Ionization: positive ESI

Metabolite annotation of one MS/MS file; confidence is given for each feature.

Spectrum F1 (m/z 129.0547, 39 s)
53.0395 8 C4H5+ loss of C2H4O3
55.0188 50 C3H3O+ loss of C3H6O2
55.0551 53 C4H7+ loss of C2H2O3
57.0344 45 C3H5O+ loss of C3H4O2
61.0292 15 C2H5O2+ loss of C4H4O
65.0393 5 C5H5+ loss of CH2O2 + H2O
67.0550 3
69.0343 100 C4H5O+ loss of C2H4O2
71.0135 3
71.0499 15 C4H7O+ loss of C2H2O2
73.0292 5 C3H5O2+ loss of C3H4O
81.0341 8 C5H5O+ loss of CH4O2
83.0498 99 C5H7O+ loss of CH2O2
85.0291 66 C4H5O2+ loss of C2H4O
99.0446 14 C5H7O2+ loss of CH2O
111.0445 34 C6H7O2+ loss of H2O
129.0550 11 precursor
Ion formula C6H9O3+; adduct and structure open. Possibly formed in the source. (p = 1.00)

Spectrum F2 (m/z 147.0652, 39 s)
55.0187 3
55.0552 11 C4H7+ loss of C2H4O4
57.0344 13 C3H5O+ loss of C3H6O3
61.0293 8 C2H5O2+ loss of C4H6O2
69.0343 100 C4H5O+ loss of C2H6O3
71.0498 6 C4H7O+ loss of C2H4O3
73.0292 4
81.0341 9 C5H5O+ loss of CH6O3
83.0498 26 C5H7O+ loss of CH2O2 + H2O
84.0451 5
85.0291 28 C4H5O2+ loss of C2H6O2
87.0448 3
99.0446 3
111.0444 7 C6H7O2+ loss of 2 H2O
129.0548 2
130.0503 3
Ion formula C6H11O4+; adduct and structure open. Class: Organooxygen compounds. Possibly formed in the source. (p = 1.00)

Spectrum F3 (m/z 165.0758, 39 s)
55.0188 6 C3H3O+
55.0551 10 C4H7+
57.0344 27 C3H5O+
61.0293 17 C2H5O2+
69.0343 100 C4H5O+ loss of C2H8O4
71.0499 6 C4H7O+ loss of C2H6O4
73.0292 6 C3H5O2+ loss of C3H8O3
81.0342 10 C5H5O+ loss of CH8O4
83.0498 39 C5H7O+ loss of CH6O4
85.0291 34 C4H5O2+ loss of C2H8O3
87.0447 5 C4H7O2+ loss of C2H6O3
91.0395 4
99.0446 12 C5H7O2+ loss of CH6O3
103.0395 8 C4H7O3+ loss of C2H6O2
111.0444 20 C6H7O2+ loss of 3 H2O
129.0548 14 C6H9O3+ loss of 2 H2O
147.0652 7 C6H11O4+ loss of H2O
Ion formula C6H13O5+; adduct and structure open. (p = 1.00)

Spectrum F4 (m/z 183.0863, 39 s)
55.0187 6 C3H3O+
55.0550 7 C4H7+
57.0343 15 C3H5O+
61.0292 13 C2H5O2+
69.0342 100 C4H5O+
71.0499 6 C4H7O+
73.0291 4 C3H5O2+
81.0340 8 C5H5O+
83.0497 35 C5H7O+
85.0289 25 C4H5O2+ loss of C2H10O4
87.0445 11 C4H7O2+ loss of C2H8O4
91.0394 4 C3H7O3+ loss of C3H8O3
99.0444 12 C5H7O2+ loss of CH8O4
103.0393 6 C4H7O3+ loss of C2H8O3
111.0442 25 C6H7O2+ loss of H8O4
117.0547 2 C5H9O3+ loss of CH6O3
129.0546 23 C6H9O3+ loss of 3 H2O
147.0649 7 C6H11O4+ loss of 2 H2O
Level 3: C6H14O6 | [M+H]+ | Mannitol or isomer | OCC(O)C(O)C(O)C(O)CO

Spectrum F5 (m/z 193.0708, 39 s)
55.0550 4 C4H7+
65.0394 4 C5H5+
67.0550 12 C5H7+
69.0342 54 C4H5O+
83.0498 47 C5H7O+
85.0291 14 C4H5O2+
87.0082 5 C3H3O3+
87.0447 4 C4H7O2+
93.0340 15 C6H5O+
95.0497 77 C6H7O+ loss of CH6O5
97.0289 8 C5H5O2+ loss of C2H8O4
101.0603 4 C5H9O2+ loss of C2H4O4
111.0445 100 C6H7O2+ loss of CH6O4
115.0395 3 C5H7O3+ loss of C2H6O3
121.0287 9 C7H5O2+ loss of H8O4
129.0184 3
129.0549 79 C6H9O3+ loss of CH2O2 + H2O
139.0391 32 C7H7O3+ loss of 3 H2O
147.0653 21 C6H11O4+ loss of CH2O2
157.0500 12 C7H9O4+ loss of 2 H2O
Putatively Quinic acid (C7H12O6, [M+H]+): O=C(O)C1(O)CC(O)C(O)C(O)C1

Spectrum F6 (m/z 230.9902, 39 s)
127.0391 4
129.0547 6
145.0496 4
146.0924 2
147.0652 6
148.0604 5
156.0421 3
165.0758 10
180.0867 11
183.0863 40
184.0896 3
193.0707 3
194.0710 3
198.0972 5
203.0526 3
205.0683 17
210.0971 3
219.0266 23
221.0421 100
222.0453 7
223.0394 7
No confident match or formula.

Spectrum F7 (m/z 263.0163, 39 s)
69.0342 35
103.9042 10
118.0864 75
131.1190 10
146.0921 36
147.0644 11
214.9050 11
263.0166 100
Unknown.

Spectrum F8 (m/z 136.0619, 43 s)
94.0406 2 C4H4N3+ loss of CH2N2
119.0355 4 C5H3N4+ loss of NH3
136.0620 100 precursor
Ion formula C5H6N5+; adduct and structure open. (p = 1.00)

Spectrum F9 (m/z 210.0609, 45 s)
59.0388 3
69.0342 11 C4H5O+
83.0497 6 C5H7O+
85.0291 4 C4H5O2+
89.1132 3
95.0497 20
111.0082 3 C5H3O3+ loss of CH9NO4
111.0444 28
111.1524 3
129.0184 100 C5H5O4+ loss of CH7NO3
129.0547 40
131.0190 4
139.0025 36
139.0391 9
147.0287 41 C5H7O5+ loss of CH5NO2
147.0653 22
156.0501 5
157.0134 48 C6H5O5+ loss of 2 H2O + NH3
157.0498 17
175.0238 14 C6H7O6+ loss of H2O + NH3
180.0242 3
193.0709 21
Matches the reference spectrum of Citric acid. Formula C6H8O7, ion [M+NH4]+, structure O=C(O)CC(O)(CC(=O)O)C(=O)O.

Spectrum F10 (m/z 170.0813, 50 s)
134.0602 27 C8H8NO+ loss of 2 H2O
152.0707 100 C8H10NO2+ loss of H2O
170.0812 20 precursor
pyridoxine, Cc1ncc(CO)c(CO)c1O; C8H11NO3, [M+H]+. No standard was run. Class: Pyridines and derivatives. (p = 0.91).
Structure candidates for C8H11NO3 [M+H]+, most likely first: pyridoxine, Cc1ncc(CO)c(CO)c1O 91% | something else 9%

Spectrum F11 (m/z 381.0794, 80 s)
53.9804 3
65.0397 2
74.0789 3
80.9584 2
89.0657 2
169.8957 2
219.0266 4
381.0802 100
Unknown.

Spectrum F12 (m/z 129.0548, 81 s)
53.0395 7 C4H5+ loss of C2H4O3
54.0415 2
55.0187 44 C3H3O+ loss of C3H6O2
55.0551 54 C4H7+ loss of C2H2O3
55.9352 2
57.0343 35 C3H5O+ loss of C3H4O2
61.0291 8 C2H5O2+ loss of C4H4O
69.0343 93 C4H5O+ loss of C2H4O2
71.0499 12 C4H7O+ loss of C2H2O2
73.9889 2
74.1029 2
75.9567 2
81.0342 4 C5H5O+ loss of CH4O2
83.0498 100 C5H7O+ loss of CH2O2
84.0269 2
85.0291 66 C4H5O2+ loss of C2H4O
99.0447 7 C5H7O2+ loss of CH2O
105.9557 2
111.0443 27 C6H7O2+ loss of H2O
129.0546 7 precursor
Ion formula C6H9O3+; adduct and structure open. (p = 1.00)

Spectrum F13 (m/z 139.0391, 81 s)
53.0395 7 C4H5+ loss of C3H2O3
55.0551 7 C4H7+ loss of C3O3
65.0394 7 C5H5+ loss of C2H2O3
67.0549 8 C5H7+ loss of C2O3
74.0912 2
83.0499 12 C5H7O+ loss of C2O2
93.0342 4 C6H5O+ loss of CH2O2
95.0498 100 C6H7O+ loss of CO2
99.9467 2
111.0446 3
121.0287 39 C7H5O2+ loss of H2O
139.0390 14 precursor
Ion formula C7H7O3+; adduct and structure open. (p = 1.00)

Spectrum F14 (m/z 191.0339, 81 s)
65.0395 62
79.0552 13
84.9696 3
89.0394 6 C7H5+
91.0549 19 C7H7+ loss of C3O4
93.0342 64 C6H5O+ loss of C4H2O3
107.0497 17 C7H7O+ loss of C3O3
111.0448 9
117.0342 11 C8H5O+ loss of C2H2O3
121.0288 67 C7H5O2+ loss of C3H2O2
135.0445 14 C8H7O2+ loss of C2O2
145.0290 13 C9H5O2+ loss of CH2O2
163.0392 18 C9H7O3+ loss of CO
178.0267 14 C9H6O4+•
191.0338 100 precursor
Likely formula C10H6O4 ([M+H]+, ion C10H7O4+). (p = 0.93).
Structure candidates for C10H6O4 [M+H]+, most likely first: chromocarb, O=C(O)c1cc(=O)c2ccccc2o1 30% | 3-Hydroxyjuglone, O=C1C=C(O)C(=O)c2c(O)cccc21 8% | 5-[2-(5-oxofuran-2-ylidene)ethylidene]furan-2-one, O=C1C=CC(=CC=C2C=CC(=O)O2)O1 6% | 7-hydroxy-4-oxochromene-8-carbaldehyde, O=Cc1c(O)ccc2c(=O)ccoc12 6% | 4,6-dihydroxynaphthalene-1,2-dione, O=C1C=C(O)c2cc(O)ccc2C1=O 3% | something else 47%

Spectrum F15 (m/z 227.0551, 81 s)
55.0551 3
65.0395 37 C5H5+
67.0551 39
83.0498 25
93.0341 39 C6H5O+
95.0497 28 C6H7O+
99.0083 3
107.0497 2
111.0445 52
121.0287 100 C7H5O2+
135.0443 4 C8H7O2+ loss of C2H4O4
139.0391 26 C7H7O3+ loss of C3H4O3
181.0494 7 C9H9O4+ loss of CH2O2
191.0338 7 C10H7O4+ loss of 2 H2O
209.0446 16 C10H9O5+ loss of H2O
Formula C10H10O6, ion [M+H]+. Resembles Chorismic acid (O=C(O)C(=C)OC1C=C(C(=O)O)C=CC1O) but not peak for peak; possibly an isomer.

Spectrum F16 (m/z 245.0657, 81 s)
65.0395 28 C5H5+
67.0551 23 C5H7+
83.0498 15 C5H7O+
93.0341 36 C6H5O+
95.0497 27 C6H7O+
111.0445 39 C6H7O2+
121.0288 100 C7H5O2+
135.0442 3
139.0392 24 C7H7O3+
181.0496 6 C9H9O4+ loss of CH2O2 + H2O
191.0340 9 C10H7O4+ loss of 3 H2O
209.0446 26 C10H9O5+ loss of 2 H2O
Likely formula C10H12O7 ([M+H]+, ion C10H13O7+). (p = 0.93).
Structure candidates for C10H12O7 [M+H]+, most likely first: C=C(OC1CC(C(=O)O)=CC(O)C1O)C(=O)O 21% | C=C(OC1C(O)CC=C(C(=O)O)C1O)C(=O)O 4% | something else 75%

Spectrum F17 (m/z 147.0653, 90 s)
55.0550 12 C4H7+ loss of C2H4O4
57.0343 11 C3H5O+ loss of C3H6O3
61.0292 7 C2H5O2+ loss of C4H6O2
69.0343 100 C4H5O+ loss of C2H6O3
71.0497 3
74.0852 2
74.0970 3
81.0342 13 C5H5O+ loss of CH6O3
83.0498 26 C5H7O+ loss of CH2O2 + H2O
85.0290 31 C4H5O2+ loss of C2H6O2
119.0493 2
Ion formula C6H11O4+; adduct and structure open. (p = 1.00).
Structure candidates, most likely first: Arabino-2-deoxyhexose, OCC1OC(O)CC(O)C1O as [M+H-H2O]+ 21% | Isosorbide, OC1COC2C(O)COC12 as [M+H]+ 19% | 2-[(1R)-1,2-dihydroxyethyl]oxolane-3,4-diol, OCC(O)C1OCC(O)C1O as [M+H-H2O]+ 13% | 1,5-anhydro-glucitol, OCC1OCC(O)C(O)C1O as [M+H-H2O]+ 10% | 2-deoxyglucose, O=CCC(O)C(O)C(O)CO as [M+H-H2O]+ 3% | something else 34%

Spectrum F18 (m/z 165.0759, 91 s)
55.0187 6 C3H3O+
55.0551 10 C4H7+
57.0344 27 C3H5O+
61.0292 16 C2H5O2+
69.0343 100 C4H5O+ loss of C2H8O4
71.0499 7 C4H7O+ loss of C2H6O4
73.0292 6 C3H5O2+ loss of C3H8O3
81.0342 9 C5H5O+ loss of CH8O4
83.0498 39 C5H7O+ loss of CH6O4
85.0291 34 C4H5O2+ loss of C2H8O3
87.0447 5 C4H7O2+ loss of C2H6O3
91.0395 3
99.0445 12 C5H7O2+ loss of CH6O3
103.0395 8 C4H7O3+ loss of C2H6O2
111.0444 20 C6H7O2+ loss of 3 H2O
129.0549 14 C6H9O3+ loss of 2 H2O
147.0654 7 C6H11O4+ loss of H2O
Ion formula C6H13O5+; adduct and structure open. (p = 1.00)

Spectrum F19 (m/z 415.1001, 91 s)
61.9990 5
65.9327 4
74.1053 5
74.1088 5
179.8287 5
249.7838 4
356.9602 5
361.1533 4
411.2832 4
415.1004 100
Unknown.

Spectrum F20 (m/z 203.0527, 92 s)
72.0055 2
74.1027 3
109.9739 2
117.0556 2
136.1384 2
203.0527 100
Not annotated.
